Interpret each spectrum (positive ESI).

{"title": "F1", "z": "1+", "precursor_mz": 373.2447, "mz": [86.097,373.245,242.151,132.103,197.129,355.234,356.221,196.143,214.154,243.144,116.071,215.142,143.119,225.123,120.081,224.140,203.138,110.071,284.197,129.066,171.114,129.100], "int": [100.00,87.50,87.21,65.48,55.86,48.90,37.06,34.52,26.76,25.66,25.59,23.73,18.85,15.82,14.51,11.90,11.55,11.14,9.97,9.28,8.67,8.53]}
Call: Fragments: 242.151 C11H20N3O3+, 132.103 C6H14NO2+, 86.097 C5H12N+. Ion C17H33N4O5+, likely [M+H]+ of C17H32N4O5; structure open. Retention 2.6 min.

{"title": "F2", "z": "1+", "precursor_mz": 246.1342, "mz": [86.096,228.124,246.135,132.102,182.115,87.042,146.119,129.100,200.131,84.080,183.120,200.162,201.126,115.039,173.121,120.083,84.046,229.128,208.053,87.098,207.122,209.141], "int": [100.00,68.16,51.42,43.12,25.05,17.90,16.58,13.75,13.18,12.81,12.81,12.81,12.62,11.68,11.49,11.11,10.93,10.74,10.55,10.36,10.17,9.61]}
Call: Ion C11H20NO5+, likely [M+H]+ of C11H19NO5; structure open. Likely class: Carboxylic acids and derivatives. Retention 2.7 min.
Structure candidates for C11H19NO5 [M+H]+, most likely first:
2-(4-carboxybutanoylamino)-3-methylpentanoic acid, CCC(C)C(NC(=O)CCCC(=O)O)C(=O)O (0.10)
2-(4-carboxybutanoylamino)-4-methylpentanoic acid, CC(C)CC(NC(=O)CCCC(=O)O)C(=O)O (0.06)
something else (0.84)

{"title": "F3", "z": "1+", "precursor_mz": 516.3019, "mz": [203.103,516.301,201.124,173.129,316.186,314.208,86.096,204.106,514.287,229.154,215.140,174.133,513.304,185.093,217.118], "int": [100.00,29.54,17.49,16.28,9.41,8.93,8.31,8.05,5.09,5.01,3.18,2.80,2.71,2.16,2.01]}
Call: Fragments: 316.186 C14H26N3O5+, 203.103 C8H15N2O4+, 201.124 C9H17N2O3+, 173.129 C8H17N2O2+. Ion C23H42N5O8+, likely [M+H]+ of C23H41N5O8; structure open. Likely class: Polypeptides. Retention 2.8 min.

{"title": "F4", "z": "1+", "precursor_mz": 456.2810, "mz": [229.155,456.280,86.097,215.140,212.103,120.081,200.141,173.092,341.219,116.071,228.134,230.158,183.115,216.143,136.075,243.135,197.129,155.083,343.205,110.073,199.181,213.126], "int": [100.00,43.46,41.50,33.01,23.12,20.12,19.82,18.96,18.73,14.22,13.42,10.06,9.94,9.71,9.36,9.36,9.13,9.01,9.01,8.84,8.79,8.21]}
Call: Fragment formulas: 229.155 C11H21N2O3+, 86.097 C5H12N+. Ion C21H38N5O6+, likely [M+H]+ of C21H37N5O6; structure open. Retention 2.8 min.

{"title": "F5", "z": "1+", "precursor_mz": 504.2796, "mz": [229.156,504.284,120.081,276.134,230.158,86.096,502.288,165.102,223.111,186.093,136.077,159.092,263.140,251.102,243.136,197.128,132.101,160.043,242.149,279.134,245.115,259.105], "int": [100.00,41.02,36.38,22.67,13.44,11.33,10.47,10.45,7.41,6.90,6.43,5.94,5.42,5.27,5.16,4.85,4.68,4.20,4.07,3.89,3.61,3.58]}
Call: Ion C25H38N5O6+, likely [M+H]+ of C25H37N5O6; structure open. Retention 2.8 min.

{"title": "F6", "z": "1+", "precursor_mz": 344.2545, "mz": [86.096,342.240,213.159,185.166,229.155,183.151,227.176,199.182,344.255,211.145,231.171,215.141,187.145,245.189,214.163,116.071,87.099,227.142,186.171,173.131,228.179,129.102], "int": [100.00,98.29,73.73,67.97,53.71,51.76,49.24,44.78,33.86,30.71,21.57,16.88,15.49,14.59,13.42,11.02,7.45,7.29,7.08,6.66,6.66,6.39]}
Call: Ion C17H34N3O4+, likely [M+H]+ of C17H33N3O4; structure open. Retention 2.9 min.

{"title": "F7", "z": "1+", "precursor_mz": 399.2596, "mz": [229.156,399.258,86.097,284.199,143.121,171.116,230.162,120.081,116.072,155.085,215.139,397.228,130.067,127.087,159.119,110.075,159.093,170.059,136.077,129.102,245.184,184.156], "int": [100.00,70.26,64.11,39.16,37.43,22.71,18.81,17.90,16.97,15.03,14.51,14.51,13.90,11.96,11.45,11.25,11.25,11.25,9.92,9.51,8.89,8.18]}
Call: Ion C19H35N4O5+, likely [M+H]+ of C19H34N4O5; structure open. Retention 2.9 min.

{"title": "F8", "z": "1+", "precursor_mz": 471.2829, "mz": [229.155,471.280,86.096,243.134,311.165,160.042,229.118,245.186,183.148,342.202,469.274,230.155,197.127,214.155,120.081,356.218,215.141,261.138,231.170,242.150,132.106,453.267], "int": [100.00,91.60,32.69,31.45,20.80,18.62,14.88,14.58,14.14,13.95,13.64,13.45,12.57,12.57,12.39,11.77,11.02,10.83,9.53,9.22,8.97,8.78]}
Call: Ion formula C22H39N4O7+; adduct and structure open. Retention 3.0 min.

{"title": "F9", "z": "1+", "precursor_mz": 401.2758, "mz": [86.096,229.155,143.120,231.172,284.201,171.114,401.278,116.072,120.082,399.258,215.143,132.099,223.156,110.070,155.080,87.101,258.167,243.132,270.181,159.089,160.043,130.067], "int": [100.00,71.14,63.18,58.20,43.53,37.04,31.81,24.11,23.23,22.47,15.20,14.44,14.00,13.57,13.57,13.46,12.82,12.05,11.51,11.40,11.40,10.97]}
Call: Fragments: 229.155 C11H21N2O3+, 171.114 C8H15N2O2+, 86.096 C5H12N+. Ion C19H37N4O5+, likely [M+H]+ of C19H36N4O5; structure open. Retention 3.1 min.

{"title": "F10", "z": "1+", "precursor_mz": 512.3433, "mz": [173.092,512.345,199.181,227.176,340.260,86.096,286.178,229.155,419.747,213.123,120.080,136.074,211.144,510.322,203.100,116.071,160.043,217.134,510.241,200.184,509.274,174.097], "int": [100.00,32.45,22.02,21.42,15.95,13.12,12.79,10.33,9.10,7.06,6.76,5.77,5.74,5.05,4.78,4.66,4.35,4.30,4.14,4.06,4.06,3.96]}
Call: Ion C25H46N5O6+, likely [M+H]+ of C25H45N5O6; structure open. Likely class: Polypeptides. Retention 3.2 min.

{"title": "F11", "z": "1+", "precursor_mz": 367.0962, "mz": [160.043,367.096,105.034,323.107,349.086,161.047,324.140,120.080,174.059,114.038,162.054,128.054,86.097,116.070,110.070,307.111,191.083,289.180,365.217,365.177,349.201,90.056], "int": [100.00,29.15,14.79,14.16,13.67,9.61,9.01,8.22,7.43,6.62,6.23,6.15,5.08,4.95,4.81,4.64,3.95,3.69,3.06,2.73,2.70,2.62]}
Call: Peaks explained: 349.086 C16H17N2O5S+, 323.107 C15H19N2O4S+, 174.059 C7H12NO2S+, 160.043 C6H10NO2S+, 120.080 C8H10N+, 105.034 C7H5O+. Ion C16H19N2O6S+, likely [M+H]+ of C16H18N2O6S; structure open. Retention 3.2 min.
Structure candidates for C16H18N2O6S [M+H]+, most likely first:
CC1(C)SC(C(NC(=O)C(=O)c2ccccc2)C(=O)O)NC1C(=O)O (in silico) (0.15)
CC1(C)SC(C(=O)C(NC(=O)c2ccccc2)C(=O)O)NC1C(=O)O (in silico) (0.06)
something else (0.79)

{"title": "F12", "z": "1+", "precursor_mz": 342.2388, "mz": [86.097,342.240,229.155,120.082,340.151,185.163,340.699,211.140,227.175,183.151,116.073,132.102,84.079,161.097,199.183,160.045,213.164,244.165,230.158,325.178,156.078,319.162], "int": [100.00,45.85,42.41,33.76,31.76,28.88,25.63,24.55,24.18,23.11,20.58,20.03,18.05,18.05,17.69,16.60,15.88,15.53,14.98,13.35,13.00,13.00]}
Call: Ion formula C17H32N3O4+; adduct and structure open. Retention 3.3 min.
Structure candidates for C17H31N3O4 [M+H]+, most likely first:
Leu-Leu-Pro, CC(C)CC(N)C(=O)NC(CC(C)C)C(=O)N1CCCC1C(=O)O (0.15)
Leu-Ile-Pro, CCC(C)C(NC(=O)C(N)CC(C)C)C(=O)N1CCCC1C(=O)O (0.10)
Ile-Ile-Pro, CCC(C)C(N)C(=O)NC(C(=O)N1CCCC1C(=O)O)C(C)CC (0.09)
Ile-Leu-Pro, CCC(C)C(N)C(=O)NC(CC(C)C)C(=O)N1CCCC1C(=O)O (0.08)
something else (0.58)

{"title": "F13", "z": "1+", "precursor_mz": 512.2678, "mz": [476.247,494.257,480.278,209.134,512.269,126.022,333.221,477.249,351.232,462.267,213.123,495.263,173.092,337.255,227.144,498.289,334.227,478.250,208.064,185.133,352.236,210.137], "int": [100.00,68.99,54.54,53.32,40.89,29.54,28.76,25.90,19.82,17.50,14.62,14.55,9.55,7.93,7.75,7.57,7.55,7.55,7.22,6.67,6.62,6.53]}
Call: Ion formula C26H42NO7S+; adduct and structure open. Likely class: Steroids and steroid derivatives. Retention 3.7 min.

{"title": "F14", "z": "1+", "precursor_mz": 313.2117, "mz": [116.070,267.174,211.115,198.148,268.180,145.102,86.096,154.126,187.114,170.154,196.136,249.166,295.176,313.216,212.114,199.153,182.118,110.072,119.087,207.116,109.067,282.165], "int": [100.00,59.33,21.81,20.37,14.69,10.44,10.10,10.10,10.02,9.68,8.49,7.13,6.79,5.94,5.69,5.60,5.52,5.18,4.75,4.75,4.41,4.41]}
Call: Ion C16H29N2O4+, likely [M+H]+ of C16H28N2O4; structure open. Likely class: Carboxylic acids and derivatives. Retention 4.0 min.

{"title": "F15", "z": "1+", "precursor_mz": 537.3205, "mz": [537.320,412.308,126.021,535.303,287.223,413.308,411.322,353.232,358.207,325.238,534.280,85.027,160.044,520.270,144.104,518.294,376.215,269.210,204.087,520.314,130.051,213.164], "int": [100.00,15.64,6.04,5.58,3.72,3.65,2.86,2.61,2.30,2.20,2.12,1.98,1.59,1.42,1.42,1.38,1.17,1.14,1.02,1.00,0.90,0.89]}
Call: Fragment formulas: 413.308 C24H45O3S+, 412.308 C23H42NO5+, 287.223 C16H31O4+, 126.021 C2H8NO3S+. Ion C25H49N2O8S+, likely [M+H]+ of C25H48N2O8S; structure open. Likely class: Fatty Acyls. Retention 4.7 min.
Structure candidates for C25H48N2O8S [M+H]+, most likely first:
C[N+](C)(C)CC(CC(=O)[O-])OC(=O)CCCCCCCCCCCCCCC(=O)NCCS(=O)(=O)O (in silico) (0.19)
something else (0.81)

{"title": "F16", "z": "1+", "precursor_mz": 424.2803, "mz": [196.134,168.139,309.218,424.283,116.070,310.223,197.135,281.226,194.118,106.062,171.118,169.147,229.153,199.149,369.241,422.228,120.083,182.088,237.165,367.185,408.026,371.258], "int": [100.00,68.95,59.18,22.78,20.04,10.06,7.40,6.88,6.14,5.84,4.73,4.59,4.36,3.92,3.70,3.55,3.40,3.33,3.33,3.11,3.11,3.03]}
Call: Main product ions: 309.218 C17H29N2O3+, 281.226 C21H29+, 196.134 C11H18NO2+, 194.118 C11H16NO2+, 168.139 C10H18NO+, 116.070 C5H10NO2+. Ion C22H38N3O5+, likely [M+H]+ of C22H37N3O5; structure open. Retention 4.7 min.

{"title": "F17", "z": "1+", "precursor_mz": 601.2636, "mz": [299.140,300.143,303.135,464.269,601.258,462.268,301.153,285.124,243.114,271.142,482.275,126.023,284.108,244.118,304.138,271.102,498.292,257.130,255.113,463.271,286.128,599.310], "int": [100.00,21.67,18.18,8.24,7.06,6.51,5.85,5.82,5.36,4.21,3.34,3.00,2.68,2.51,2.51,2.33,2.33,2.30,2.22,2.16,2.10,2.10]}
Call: Ion C33H37N4O7+, likely [M+H]+ of C33H36N4O7; structure open. Likely class: Tetrapyrroles and derivatives. Retention 5.1 min.

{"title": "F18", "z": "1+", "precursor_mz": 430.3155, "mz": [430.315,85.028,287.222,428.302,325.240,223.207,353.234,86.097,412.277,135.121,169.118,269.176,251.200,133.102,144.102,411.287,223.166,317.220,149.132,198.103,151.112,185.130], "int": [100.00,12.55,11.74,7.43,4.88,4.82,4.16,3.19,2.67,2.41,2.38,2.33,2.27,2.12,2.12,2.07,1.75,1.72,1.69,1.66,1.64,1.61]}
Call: Level 3: CAR 16:1;O2 | C23H43NO6 | [M+H]+. The places of the oxygens and of any double bond are not determined. Retention 5.5 min.

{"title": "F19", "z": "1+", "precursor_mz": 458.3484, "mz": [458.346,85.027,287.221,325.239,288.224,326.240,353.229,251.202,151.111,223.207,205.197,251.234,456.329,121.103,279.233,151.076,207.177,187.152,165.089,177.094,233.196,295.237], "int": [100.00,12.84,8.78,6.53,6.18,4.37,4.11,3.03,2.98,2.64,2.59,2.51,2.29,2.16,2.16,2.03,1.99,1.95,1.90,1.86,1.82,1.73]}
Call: Assigned ions: 325.239 C19H33O4+, 287.221 C16H31O4+, 251.202 C16H27O2+, 85.027 C4H5O2+. [M+H]+ of CAR 18:1;O2, C25H47NO6 (rule-based lipid annotation). Only the carbons, unsaturation and extra oxygens of the chain are known. Retention 6.9 min.

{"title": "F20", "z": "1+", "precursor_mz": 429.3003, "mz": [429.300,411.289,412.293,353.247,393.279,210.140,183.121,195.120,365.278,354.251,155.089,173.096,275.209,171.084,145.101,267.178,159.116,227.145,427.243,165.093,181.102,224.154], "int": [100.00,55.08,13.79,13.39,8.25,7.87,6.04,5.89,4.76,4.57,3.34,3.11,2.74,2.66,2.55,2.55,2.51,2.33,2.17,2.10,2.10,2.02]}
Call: Ion formula C27H41O4+; adduct and structure open. Retention 7.2 min.

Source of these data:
Sample origin: Mus musculus
Mass spectrometer: maXis
Health: NASH, obesity, HCC,CD8KO, ABX
Extract: ethanol-water (9:1)
Treatment: high-fat diet
Method: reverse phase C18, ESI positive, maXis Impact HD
Strain: C57Bl/6
Antibiotics: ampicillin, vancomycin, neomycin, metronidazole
Genotype: Cd8a knockout
Material: feces
Time: 11 months
Study: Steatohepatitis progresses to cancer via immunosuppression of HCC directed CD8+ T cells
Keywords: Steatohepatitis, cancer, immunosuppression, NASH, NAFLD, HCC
